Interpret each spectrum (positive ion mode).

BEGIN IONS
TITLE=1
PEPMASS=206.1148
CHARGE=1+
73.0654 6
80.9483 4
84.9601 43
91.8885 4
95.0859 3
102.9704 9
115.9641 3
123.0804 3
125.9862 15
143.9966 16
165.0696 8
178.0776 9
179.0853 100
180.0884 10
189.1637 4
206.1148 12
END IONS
Unassigned. tR 5.4 min.

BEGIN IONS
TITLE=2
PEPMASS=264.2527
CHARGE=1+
57.0706 35 C4H9+
59.0499 3
71.0861 39 C5H11+ (C9H23NO3 lost)
85.1016 32 C6H13+ (C8H21NO3 lost)
89.0601 89
90.0635 5
107.0705 100 C4H11O3+ (C10H23N lost)
108.0737 5
247.2263 14 C14H31O3+ (NH3 lost)
END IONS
Ion C14H34NO3+, likely [M+NH4]+ of C14H30O3; structure open. (p = 0.97). tR 5.4 min.
Possible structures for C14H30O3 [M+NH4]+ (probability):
- 0.24 2-(2-decoxyethoxy)ethanol, CCCCCCCCCCOCCOCCO
- 0.08 2-[2-(8-methylnonoxy)ethoxy]ethanol, CC(C)CCCCCCCOCCOCCO
- 0.04 2-[2-(7-methylnonoxy)ethoxy]ethanol, CCC(C)CCCCCCOCCOCCO
- 0.64 not listed

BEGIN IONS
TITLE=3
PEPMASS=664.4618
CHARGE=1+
57.0706 49 C4H9+
71.9791 3
79.9172 3
87.0445 24 C4H7O2+
89.0601 100 C4H9O2+
90.0634 5
104.9487 4
121.0647 23 C8H9O+
131.0700 6 C6H11O3+
133.0858 52 C6H13O3+
135.0806 4 C9H11O+
147.0801 11 C10H11O+
161.8369 4
165.0909 14 C10H13O2+
175.0959 4
177.1118 13 C8H17O4+
187.1590 4
233.1896 28 C16H25O+
277.2158 28 C18H29O2+
278.2203 6
321.2419 6 C20H33O3+
365.1356 4
406.1833 4
422.0823 5
433.3212 4
627.1147 4
END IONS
Ion C34H66NO11+, likely [M+NH4]+ of C34H62O11; structure open. (p = 0.97). tR 5.4 min.
Possible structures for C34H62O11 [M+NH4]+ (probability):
- 0.48 Oxtoxynol-10, CC(C)(C)CC(C)(C)c1ccc(OCCOCCOCCOCCOCCOCCOCCOCCOCCOCCO)cc1
- 0.10 CCCCCCCCc1ccc(OCCOCCOCCOCCOCCOCCOCCOCCOCCOCCO)cc1
- 0.42 not listed

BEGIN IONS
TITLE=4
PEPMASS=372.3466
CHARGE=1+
55.0549 24 C4H7+
57.0706 40 C4H9+
67.0548 26 C5H7+
69.0705 61 C5H9+
71.0861 30 C5H11+
81.0703 69 C6H9+
83.0860 85 C6H11+
85.1016 15 C6H13+
93.0703 15 C7H9+
95.0858 66 C7H11+
97.1015 100 C7H13+
109.1013 54 C8H13+
111.1170 42 C8H15+
119.0855 15
121.1012 24 C9H13+
123.1168 31 C9H15+
133.1010 15
135.1167 21 C10H15+
137.1324 14 C10H17+
147.1167 16
149.1323 18 C11H17+
151.1480 17
175.1480 16
283.2629 25
301.2883 23
319.2991 54
336.3255 28
354.3362 28
END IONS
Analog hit: FA 22:1 amide | [M+H]+ | delta +34.0055 | +H2O2. That gives C22H45NO3 ([M+H]+). The scaffold is a hypothesis. tR 5.5 min.

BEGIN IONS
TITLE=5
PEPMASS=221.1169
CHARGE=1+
57.0706 31 C4H9+ (C9H8O3 lost)
71.0862 24 C5H11+ (C8H6O3 lost)
81.0704 100 C6H9+ (C7H8O3 lost)
90.9770 80
91.8876 15
93.0698 10 C7H9+ (C6H8O3 lost)
95.0496 11 C6H7O+ (C7H10O2 lost)
107.0493 10 C7H7O+ (C6H10O2 lost)
111.9685 16
119.0492 30 C8H7O+ (C5H10O2 lost)
123.0440 19 C7H7O2+ (C6H10O lost)
133.0646 33 C9H9O+ (C4H8O2 lost)
137.0594 22 C8H9O2+ (C5H8O lost)
137.0958 13 C9H13O+ (C4H4O2 lost)
147.0800 54 C10H11O+ (C3H6O2 lost)
149.0231 52 C8H5O3+ (C5H12 lost)
151.0751 51 C9H11O2+ (C4H6O lost)
158.0870 10
161.0961 42 C11H13O+ (C2H4O2 lost)
163.0389 11 C9H7O3+ (C4H10 lost)
165.0544 50 C9H9O3+ (C4H8 lost)
165.0908 36 C10H13O2+ (C3H4O lost)
175.1117 31 C12H15O+ (CH2O2 lost)
177.0550 12 C10H9O3+ (C3H8 lost)
179.1064 34 C11H15O2+ (C2H2O lost)
180.1091 10
203.1428 20
221.1169 61 precursor
END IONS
Ion C13H17O3+, likely [M+H]+ of C13H16O3; structure open. (p = 0.95). tR 5.5 min.
Possible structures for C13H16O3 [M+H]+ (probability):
- 0.08 (3-formylphenyl) 4-methylpentanoate, CC(C)CCC(=O)Oc1cccc(C=O)c1
- 0.04 (3-formylphenyl) hexanoate, CCCCCC(=O)Oc1cccc(C=O)c1
- 0.88 not listed

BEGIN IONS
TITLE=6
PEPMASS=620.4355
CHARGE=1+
57.0706 54 C4H9+
87.0445 25 C4H7O2+
89.0601 100 C4H9O2+
90.0633 4
121.0647 26 C8H9O+
131.0703 5 C6H11O3+
133.0858 64 C6H13O3+
134.0890 4
147.0802 17 C10H11O+
149.0958 7 C10H13O+
163.1116 4
165.0908 13 C10H13O2+
177.1118 17 C8H17O4+
209.1169 5 C12H17O3+
233.1897 17 C16H25O+
259.2035 3
277.2156 32 C18H29O2+
278.2185 6
318.2392 14
319.2432 7
321.2420 3
END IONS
Ion C32H62NO10+, likely [M+NH4]+ of C32H58O10; structure open. (p = 0.97). tR 5.5 min.
Possible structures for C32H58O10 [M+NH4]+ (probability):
- 0.48 Igepal CA, CC(C)(C)CC(C)(C)c1ccc(OCCOCCOCCOCCOCCOCCOCCOCCOCCO)cc1
- 0.10 CCCCCCCCc1ccc(OCCOCCOCCOCCOCCOCCOCCOCCOCCO)cc1
- 0.42 not listed

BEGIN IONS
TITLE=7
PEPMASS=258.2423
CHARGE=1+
57.0706 22 C4H9+
58.0659 13
67.0548 13 C5H7+ (C10H25NO2 lost)
69.0704 12 C5H9+ (C10H23NO2 lost)
71.0861 18 C5H11+ (C10H21NO2 lost)
72.0449 11
81.0705 21 C6H9+ (C9H23NO2 lost)
83.0860 13 C6H11+ (C9H21NO2 lost)
85.1017 9 C6H13+ (C9H19NO2 lost)
87.0268 7
95.0859 37 C7H11+ (C8H21NO2 lost)
97.1015 11 C7H13+ (C8H19NO2 lost)
99.0808 9 C6H11O+ (C9H21NO lost)
109.1012 44 C8H13+ (C7H19NO2 lost)
121.1011 9 C9H13+ (C6H19NO2 lost)
123.1169 18 C9H15+ (C6H17NO2 lost)
149.1325 9
205.1950 26 C15H25+ (2 H2O + NH3 lost)
228.8325 8
230.2472 97 C14H32NO+ (CO lost)
231.2510 15
240.0705 7
240.2314 35
241.2160 68 C15H29O2+ (NH3 lost)
242.2195 16
243.1378 17
252.1843 9
258.2421 100 precursor
END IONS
Composition C15H32NO2+; not identified further. (p = 1.00). tR 5.4 min.

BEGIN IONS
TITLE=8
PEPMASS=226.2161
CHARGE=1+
55.0549 25 C4H7+ (C10H21NO lost)
57.0706 30 C4H9+ (C10H19NO lost)
67.0548 14 C5H7+ (C9H21NO lost)
69.0704 100 C5H9+ (C9H19NO lost)
71.0861 19 C5H11+ (C9H17NO lost)
81.0703 29 C6H9+ (C8H19NO lost)
83.0860 59 C6H11+ (C8H17NO lost)
86.0604 15 C4H8NO+ (C10H20 lost)
90.9770 18
93.0702 15 C7H9+ (C7H19NO lost)
95.0858 41 C7H11+ (C7H17NO lost)
97.0651 21 C6H9O+ (C8H19N lost)
97.1014 50 C7H13+ (C7H15NO lost)
100.0759 26 C5H10NO+ (C9H18 lost)
107.0857 19 C8H11+ (C6H17NO lost)
109.1013 35 C8H13+ (C6H15NO lost)
111.0805 22 C7H11O+ (C7H17N lost)
111.1169 30 C8H15+ (C6H13NO lost)
114.0914 28 C6H12NO+ (C8H16 lost)
121.1012 32 C9H13+ (C5H15NO lost)
125.0960 14 C8H13O+ (C6H15N lost)
128.1069 14 C7H14NO+ (C7H14 lost)
135.1166 43
149.1322 16 C11H17+ (C3H11NO lost)
191.1790 70 C14H23+ (H2O + NH3 lost)
192.1824 12
209.1896 40 C14H25O+ (NH3 lost)
226.2161 93 precursor
END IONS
Level 3: related to FA 18:1 amide, with -C4H8 (-56.0626 Da). That gives C14H27NO ([M+H]+). Suggests C4H8 fewer (shorter chain). tR 5.4 min.

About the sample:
MS platform: Q Exactive
Study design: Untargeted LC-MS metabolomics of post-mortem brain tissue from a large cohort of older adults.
Material: standard mix
Run type: standard
Study: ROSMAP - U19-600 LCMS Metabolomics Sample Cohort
